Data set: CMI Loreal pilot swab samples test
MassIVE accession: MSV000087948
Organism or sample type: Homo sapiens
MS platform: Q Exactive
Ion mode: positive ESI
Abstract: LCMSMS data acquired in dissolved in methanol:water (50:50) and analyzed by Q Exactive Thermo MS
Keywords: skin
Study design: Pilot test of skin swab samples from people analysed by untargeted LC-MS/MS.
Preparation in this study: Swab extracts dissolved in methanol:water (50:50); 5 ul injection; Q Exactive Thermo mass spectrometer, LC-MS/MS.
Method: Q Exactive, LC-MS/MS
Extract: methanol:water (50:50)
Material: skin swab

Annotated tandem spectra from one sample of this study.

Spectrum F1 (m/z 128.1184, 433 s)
128.1184  131 = C6H14N3+ (precursor)
112.0951  70
111.0918  1000 = C6H11N2+ (NH3 lost)
85.0761  377 = C4H9N2+ (C2H5N lost)
83.0605  70 = C4H7N2+ (C2H7N lost)
70.0654  458 = C4H8N+ (C2H6N2 lost)
60.0448  112
59.0608  225 = C2H7N2+ (C4H7N lost)
What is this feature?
The ion is C6H14N3+.
Ranked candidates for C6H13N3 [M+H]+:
  10% 2-(2-methyl-4,5-dihydroimidazol-1-yl)ethanamine, CC1=NCCN1CCN
  90% something else

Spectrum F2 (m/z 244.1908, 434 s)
227.1837  154
226.1801  1000 = C13H24NO2+ (H2O lost)
208.1699  153 = C13H22NO+ (2 H2O lost)
181.1586  135 = C12H21O+ (CH5NO2 lost)
180.1749  312 = C12H22N+ (CH2O2 + H2O lost)
163.1479  272 = C12H19+ (CH7NO3 lost)
162.9068  256
107.9669  239
107.0856  117 = C8H11+
95.0855  120 = C7H11+
91.8895  126
90.9767  148
83.0857  158 = C6H11+
81.0700  174 = C6H9+
Which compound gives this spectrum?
Likely formula C13H25NO3 ([M+H]+, ion C13H26NO3+). Class: Fatty Acyls.
Ranked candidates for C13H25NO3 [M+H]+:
  21% 13-amino-13-oxotridecanoic acid, NC(=O)CCCCCCCCCCCC(=O)O (in silico)
  79% something else

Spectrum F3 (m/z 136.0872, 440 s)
136.0872  1000 = C7H10N3+ (precursor)
134.0715  99
111.0554  205
110.0713  98 = C5H8N3+ (C2H2 lost)
109.0761  396 = C6H9N2+ (HCN lost)
96.0682  294
96.0556  375 = C4H6N3+ (C3H4 lost)
95.0604  579 = C5H7N2+ (C2H3N lost)
93.0448  127 = C5H5N2+ (C2H5N lost)
68.0498  170 = C4H6N+ (C3H4N2 lost)
56.0499  133 = C3H6N+ (C4H4N2 lost)
55.0422  143
55.0296  93 = C2H3N2+ (C5H7N lost)
54.0343  92 = C3H4N+ (C4H6N2 lost)
Identity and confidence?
The ion is C7H10N3+.

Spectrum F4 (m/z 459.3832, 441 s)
203.1794  110 = C15H23+
149.1326  152 = C11H17+
147.1172  138 = C11H15+
145.1016  104 = C11H13+
135.1170  171 = C10H15+
135.0805  340 = C9H11O+
121.1013  167 = C9H13+
119.0857  1000 = C9H11+
109.1013  226 = C8H13+
107.0856  223 = C8H11+
95.0855  269 = C7H11+
93.0699  164 = C7H9+
81.0700  205 = C6H9+
69.0702  118 = C5H9+
What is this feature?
The ion is C30H51O3+.

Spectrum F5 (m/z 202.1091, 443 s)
202.1090  268 = C10H12N5+ (precursor)
179.0931  203
175.0979  66 = C9H11N4+ (HCN lost)
163.0977  80 = C8H11N4+ (C2HN lost)
162.0853  55
162.0776  50 = C7H8N5+ (C3H4 lost)
161.0822  1000 = C8H9N4+ (C2H3N lost)
136.0873  73 = C7H10N3+ (C3H2N2 lost)
134.0713  85 = C7H8N3+ (C3H4N2 lost)
128.1436  284
121.0637  48
120.0558  179 = C6H6N3+ (C4H6N2 lost)
93.0448  106 = C5H5N2+
79.0292  95 = C4H3N2+
What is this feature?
The ion is C10H12N5+.

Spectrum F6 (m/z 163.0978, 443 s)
163.0978  842 = C8H11N4+ (precursor)
140.0821  141
136.0872  328 = C7H10N3+ (HCN lost)
124.0872  86 = C6H10N3+ (C2HN lost)
123.0791  406 = C6H9N3+•
123.0748  75
122.0714  1000 = C6H8N3+ (C2H3N lost)
121.0636  112 = C6H7N3+•
105.0336  232
97.0760  141 = C5H9N2+ (C3H2N2 lost)
95.0603  77 = C5H7N2+ (C3H4N2 lost)
82.0527  443
81.0448  379 = C4H5N2+ (C4H6N2 lost)
54.0343  360 = C3H4N+
What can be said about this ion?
The ion is C8H11N4+.

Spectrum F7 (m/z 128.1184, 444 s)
128.1184  155 = C6H14N3+ (precursor)
112.0950  70
111.0918  1000 = C6H11N2+ (NH3 lost)
85.0761  384 = C4H9N2+ (C2H5N lost)
83.0605  72 = C4H7N2+ (C2H7N lost)
70.0654  552 = C4H8N+ (C2H6N2 lost)
60.0448  118
59.0608  225 = C2H7N2+ (C4H7N lost)
What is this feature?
The ion is C6H14N3+.
Ranked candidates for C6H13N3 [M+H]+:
  10% 2-(2-methyl-4,5-dihydroimidazol-1-yl)ethanamine, CC1=NCCN1CCN
  90% something else

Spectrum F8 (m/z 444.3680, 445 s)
143.0704  650 = C7H11O3+
126.0634  70
125.0599  1000 = C7H9O2+
115.0754  73 = C6H11O2+
109.1013  115 = C8H13+
97.1012  127 = C7H13+
97.0648  601 = C6H9O+
95.0855  215 = C7H11+
85.1013  72 = C6H13+
83.0856  105 = C6H11+
81.0700  212 = C6H9+
71.0858  105 = C5H11+
69.0701  253 = C5H9+
57.0704  161 = C4H9+
What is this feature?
Likely formula C25H46O5 ([M+NH4]+, ion C25H50NO5+). Class: Fatty Acyls.
